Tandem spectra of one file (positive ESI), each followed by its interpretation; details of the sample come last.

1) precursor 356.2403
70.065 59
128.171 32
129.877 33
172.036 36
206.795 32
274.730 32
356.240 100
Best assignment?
No confident match or formula. It comes off at 10.8 min. Energy setting: 35.

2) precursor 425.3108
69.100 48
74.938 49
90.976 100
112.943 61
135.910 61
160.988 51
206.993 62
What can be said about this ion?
No annotation. It comes off at 10.8 min. Energy setting: 35.

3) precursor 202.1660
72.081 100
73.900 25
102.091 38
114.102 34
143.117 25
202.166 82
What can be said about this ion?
C8H20N5O+; most likely C8H19N5O as [M+H]+. No structure assigned. Likely class: Carboxylic acids and derivatives. Estimated probability 0.94. It comes off at 10.9 min. Energy setting: 35.
Peak formulas, by exact mass: 72.081 = C4H10N+; 102.091 = C5H12NO+; 114.102 = C5H12N3+ (C3H8N2O lost); 143.117 = C7H15N2O+ (CH5N3 lost); 202.166 = C8H20N5O+ precursor

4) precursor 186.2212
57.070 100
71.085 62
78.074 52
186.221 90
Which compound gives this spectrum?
Composition C12H28N+; not identified further. Likely class: Organonitrogen compounds. Estimated probability 0.99. It comes off at 10.9 min. Energy setting: 35.
Peak formulas, by exact mass: 57.070 = C4H9+; 71.085 = C5H11+; 186.221 = C12H28N+ precursor

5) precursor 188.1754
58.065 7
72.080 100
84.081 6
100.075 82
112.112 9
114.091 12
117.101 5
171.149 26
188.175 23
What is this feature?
[M+H]+, C9H21N3O, CC(=O)NCCCNCCCCN, N1-Acetylspermidine [level 2]. Class: Organic acids and derivatives / Carboximidic acids and derivatives. It comes off at 10.9 min. Energy setting: 35.
Peak formulas, by exact mass: 58.065 = C3H8N+; 72.080 = C4H10N+ (*CCCCN); 84.081 = C5H10N+; 100.075 = C5H10NO+ (*CCCNC(C)=O); 112.112 = C7H14N+ (C2H8N2O lost); 114.091 = C6H12NO+ (C3H10N2 lost); 117.101 = C5H13N2O+ (*NCCCNC(C)=O); 171.149 = C9H19N2O+ (NH3 lost); 188.175 = C9H22N3O+ precursor

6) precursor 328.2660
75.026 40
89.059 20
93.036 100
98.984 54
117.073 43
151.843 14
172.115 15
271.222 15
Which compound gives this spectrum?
No annotation. It comes off at 10.9 min. Energy setting: 35.

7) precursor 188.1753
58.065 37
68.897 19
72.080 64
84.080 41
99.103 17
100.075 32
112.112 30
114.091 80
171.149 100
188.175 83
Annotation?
Composition C9H22N3O+; not identified further. Likely class: Carboximidic acids and derivatives. Estimated probability 1.00. It comes off at 10.9 min. Energy setting: 35.
Peak formulas, by exact mass: 58.065 = C3H8N+; 72.080 = C4H10N+; 84.080 = C5H10N+; 100.075 = C5H10NO+ (C4H12N2 lost); 112.112 = C7H14N+ (C2H8N2O lost); 114.091 = C6H12NO+ (C3H10N2 lost); 171.149 = C9H19N2O+ (NH3 lost); 188.175 = C9H22N3O+ precursor

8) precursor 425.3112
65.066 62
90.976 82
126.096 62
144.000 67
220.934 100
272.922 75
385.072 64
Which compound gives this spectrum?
Unknown. It comes off at 10.9 min. Energy setting: 35.

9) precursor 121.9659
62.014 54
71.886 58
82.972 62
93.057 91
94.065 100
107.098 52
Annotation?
No confident match or formula. It comes off at 11.1 min. Energy setting: 35.

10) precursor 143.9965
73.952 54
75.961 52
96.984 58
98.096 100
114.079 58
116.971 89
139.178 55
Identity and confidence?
Unknown. It comes off at 11.1 min. Energy setting: 35.

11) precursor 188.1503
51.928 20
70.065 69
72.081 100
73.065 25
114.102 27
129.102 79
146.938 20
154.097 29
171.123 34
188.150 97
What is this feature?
C7H18N5O+; most likely C7H17N5O as [M+H]+. No structure assigned. Likely class: Carboxylic acids and derivatives. Estimated probability 0.94. It comes off at 11.2 min. Energy setting: 35.
Peak formulas, by exact mass: 70.065 = C4H8N+; 72.081 = C4H10N+; 73.065 = C4H9O+; 114.102 = C5H12N3+ (C2H6N2O lost); 129.102 = C6H13N2O+ (CH5N3 lost); 171.123 = C7H15N4O+ (NH3 lost); 188.150 = C7H18N5O+ precursor
Candidates for C7H17N5O [M+H]+, with the chance of each: N=C(N)NCCCCNC(=O)CN (in silico), p=12%; N=C(N)NCC(=O)NCCCCN (in silico), p=10%; not listed, p=78%

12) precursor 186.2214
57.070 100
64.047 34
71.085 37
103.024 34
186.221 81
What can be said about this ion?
Composition C12H28N+; not identified further. Likely class: Organonitrogen compounds. Estimated probability 1.00. It comes off at 11.3 min. Energy setting: 35.
Peak formulas, by exact mass: 57.070 = C4H9+; 71.085 = C5H11+; 186.221 = C12H28N+ precursor

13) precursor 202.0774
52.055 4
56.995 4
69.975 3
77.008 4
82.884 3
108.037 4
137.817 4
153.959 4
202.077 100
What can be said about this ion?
No annotation. It comes off at 11.3 min. Energy setting: 35.

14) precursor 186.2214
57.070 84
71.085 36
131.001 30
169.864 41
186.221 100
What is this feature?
Composition C12H28N+; not identified further. Likely class: Organonitrogen compounds. Estimated probability 1.00. It comes off at 11.3 min. Energy setting: 35.
Peak formulas, by exact mass: 57.070 = C4H9+; 71.085 = C5H11+; 186.221 = C12H28N+ precursor

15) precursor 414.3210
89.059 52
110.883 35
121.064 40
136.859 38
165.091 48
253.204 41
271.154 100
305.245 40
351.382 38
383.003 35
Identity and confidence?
Composition C23H44NO5+; not identified further. Estimated probability 0.92. It comes off at 11.3 min. Energy setting: 35.
Peak formulas, by exact mass: 121.064 = C8H9O+; 165.091 = C10H13O2+; 271.154 = C14H23O5+
Candidates for C23H40O5 [M+NH4]+, with the chance of each: nonoxynol 4, CCCCCCCCCc1ccc(OCCOCCOCCOCCO)cc1, p=27%; not listed, p=73%

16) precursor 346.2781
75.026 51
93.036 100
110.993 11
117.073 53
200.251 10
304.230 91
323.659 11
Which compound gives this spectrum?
Unassigned. It comes off at 11.3 min. Energy setting: 35.

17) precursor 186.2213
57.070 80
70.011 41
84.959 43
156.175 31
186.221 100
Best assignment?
Composition C12H28N+; not identified further. Likely class: Organonitrogen compounds. Estimated probability 1.00. It comes off at 11.4 min. Energy setting: 35.
Peak formulas, by exact mass: 57.070 = C4H9+; 156.175 = C10H22N+ (C2H6 lost); 186.221 = C12H28N+ precursor

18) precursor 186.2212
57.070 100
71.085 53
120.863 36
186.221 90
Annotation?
Composition C12H28N+; not identified further. Likely class: Organonitrogen compounds. Estimated probability 0.99. It comes off at 11.5 min. Energy setting: 35.
Peak formulas, by exact mass: 57.070 = C4H9+; 71.085 = C5H11+; 186.221 = C12H28N+ precursor

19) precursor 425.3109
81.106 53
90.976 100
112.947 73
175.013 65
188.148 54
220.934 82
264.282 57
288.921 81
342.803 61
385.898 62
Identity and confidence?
Unassigned. It comes off at 11.5 min. Energy setting: 35.

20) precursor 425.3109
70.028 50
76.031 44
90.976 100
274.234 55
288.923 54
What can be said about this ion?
Not annotated. It comes off at 11.7 min. Energy setting: 35.

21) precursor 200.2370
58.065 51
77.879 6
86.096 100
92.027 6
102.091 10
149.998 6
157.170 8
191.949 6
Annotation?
Composition C13H30N+; not identified further. Likely class: Organonitrogen compounds. Estimated probability 1.00. It comes off at 11.8 min. Energy setting: 35.
Peak formulas, by exact mass: 58.065 = C3H8N+; 86.096 = C5H12N+
Candidates for C13H30N [M]+, with the chance of each: diethyl-methyl-octylazanium, CCCCCCCC[N+](C)(CC)CC, p=10%; triethyl(heptyl)azanium, CCCCCCC[N+](CC)(CC)CC, p=4%; not listed, p=86%

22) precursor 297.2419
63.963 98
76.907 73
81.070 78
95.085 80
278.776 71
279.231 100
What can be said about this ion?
Composition C18H33O3+; not identified further. Estimated probability 0.95. It comes off at 11.8 min. Energy setting: 35.
Peak formulas, by exact mass: 81.070 = C6H9+; 95.085 = C7H11+; 279.231 = C18H31O2+ (H2O lost)

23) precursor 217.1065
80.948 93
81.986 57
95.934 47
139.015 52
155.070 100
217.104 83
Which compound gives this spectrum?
Unknown. It comes off at 11.8 min. Energy setting: 35.

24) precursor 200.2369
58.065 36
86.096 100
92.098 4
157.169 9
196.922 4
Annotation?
Composition C13H30N+; not identified further. Likely class: Organonitrogen compounds. Estimated probability 1.00. It comes off at 11.9 min. Energy setting: 35.
Peak formulas, by exact mass: 58.065 = C3H8N+; 86.096 = C5H12N+
Candidates for C13H30N [M]+, with the chance of each: diethyl-methyl-octylazanium, CCCCCCCC[N+](C)(CC)CC, p=10%; triethyl(heptyl)azanium, CCCCCCC[N+](CC)(CC)CC, p=4%; not listed, p=86%

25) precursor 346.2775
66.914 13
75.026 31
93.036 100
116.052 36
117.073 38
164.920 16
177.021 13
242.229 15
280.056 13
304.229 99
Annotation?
Unknown. It comes off at 11.9 min. Energy setting: 35.

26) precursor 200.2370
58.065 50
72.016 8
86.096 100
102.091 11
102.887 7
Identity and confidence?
Composition C13H30N+; not identified further. Likely class: Organonitrogen compounds. Estimated probability 1.00. It comes off at 11.9 min. Energy setting: 35.
Peak formulas, by exact mass: 58.065 = C3H8N+; 86.096 = C5H12N+
Candidates for C13H30N [M]+, with the chance of each: triethyl(heptyl)azanium, CCCCCCC[N+](CC)(CC)CC, p=12%; diethyl-methyl-octylazanium, CCCCCCCC[N+](C)(CC)CC, p=9%; not listed, p=79%

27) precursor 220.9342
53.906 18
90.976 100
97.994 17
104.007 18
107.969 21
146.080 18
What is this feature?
Not annotated. It comes off at 11.9 min. Energy setting: 35.

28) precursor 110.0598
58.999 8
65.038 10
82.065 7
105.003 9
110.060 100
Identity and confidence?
Composition C6H8NO+; not identified further. Estimated probability 0.98. It comes off at 12.0 min. Energy setting: 35.
Peak formulas, by exact mass: 65.038 = C5H5+ (CH3NO lost); 82.065 = C5H8N+ (CO lost); 110.060 = C6H8NO+ precursor

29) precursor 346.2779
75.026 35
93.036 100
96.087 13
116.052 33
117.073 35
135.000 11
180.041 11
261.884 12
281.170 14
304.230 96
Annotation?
Unassigned. It comes off at 12.0 min. Energy setting: 35.

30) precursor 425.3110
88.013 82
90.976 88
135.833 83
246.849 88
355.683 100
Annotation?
No confident match or formula. It comes off at 12.0 min. Energy setting: 35.

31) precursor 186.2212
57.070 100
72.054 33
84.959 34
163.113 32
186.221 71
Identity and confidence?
Composition C12H28N+; not identified further. Likely class: Organonitrogen compounds. Estimated probability 1.00. It comes off at 12.0 min. Energy setting: 35.
Peak formulas, by exact mass: 57.070 = C4H9+; 186.221 = C12H28N+ precursor

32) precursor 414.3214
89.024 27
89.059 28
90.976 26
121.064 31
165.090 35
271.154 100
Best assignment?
Composition C23H44NO5+; not identified further. Estimated probability 0.99. It comes off at 12.0 min. Energy setting: 35.
Peak formulas, by exact mass: 121.064 = C8H9O+; 165.090 = C10H13O2+; 271.154 = C14H23O5+

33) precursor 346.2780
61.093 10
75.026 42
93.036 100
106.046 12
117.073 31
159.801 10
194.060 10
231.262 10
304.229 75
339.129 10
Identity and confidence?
Not annotated. It comes off at 12.1 min. Energy setting: 35.

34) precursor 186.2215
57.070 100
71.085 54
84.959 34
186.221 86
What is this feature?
Composition C12H28N+; not identified further. Likely class: Organonitrogen compounds. Estimated probability 0.99. It comes off at 12.1 min. Energy setting: 35.
Peak formulas, by exact mass: 57.070 = C4H9+; 71.085 = C5H11+; 186.221 = C12H28N+ precursor

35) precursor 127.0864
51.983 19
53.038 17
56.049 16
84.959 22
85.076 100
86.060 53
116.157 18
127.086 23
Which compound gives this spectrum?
Composition C6H11N2O+; not identified further. Estimated probability 0.97. It comes off at 12.4 min. Energy setting: 35.
Peak formulas, by exact mass: 53.038 = C4H5+ (C2H6N2O lost); 56.049 = C3H6N+ (C3H5NO lost); 85.076 = C4H9N2+ (C2H2O lost); 86.060 = C4H8NO+ (C2H3N lost); 127.086 = C6H11N2O+ precursor

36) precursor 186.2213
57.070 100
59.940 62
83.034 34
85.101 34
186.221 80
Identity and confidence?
Composition C12H28N+; not identified further. Likely class: Organonitrogen compounds. Estimated probability 1.00. It comes off at 12.8 min. Energy setting: 35.
Peak formulas, by exact mass: 57.070 = C4H9+; 85.101 = C6H13+; 186.221 = C12H28N+ precursor

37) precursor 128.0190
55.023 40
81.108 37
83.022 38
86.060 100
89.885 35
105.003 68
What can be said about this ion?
Unassigned. It comes off at 12.9 min. Energy setting: 35.

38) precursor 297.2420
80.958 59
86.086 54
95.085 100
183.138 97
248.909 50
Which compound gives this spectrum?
Composition C18H33O3+; not identified further. Estimated probability 0.99. It comes off at 13.0 min. Energy setting: 35.
Peak formulas, by exact mass: 95.085 = C7H11+; 183.138 = C11H19O2+

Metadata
Mass spectrometer: Obitrap ID-X Tribrid
This injection: method: HILIC, positive ESI, metabolomics; run type: pooled QC; material: Bone
Project: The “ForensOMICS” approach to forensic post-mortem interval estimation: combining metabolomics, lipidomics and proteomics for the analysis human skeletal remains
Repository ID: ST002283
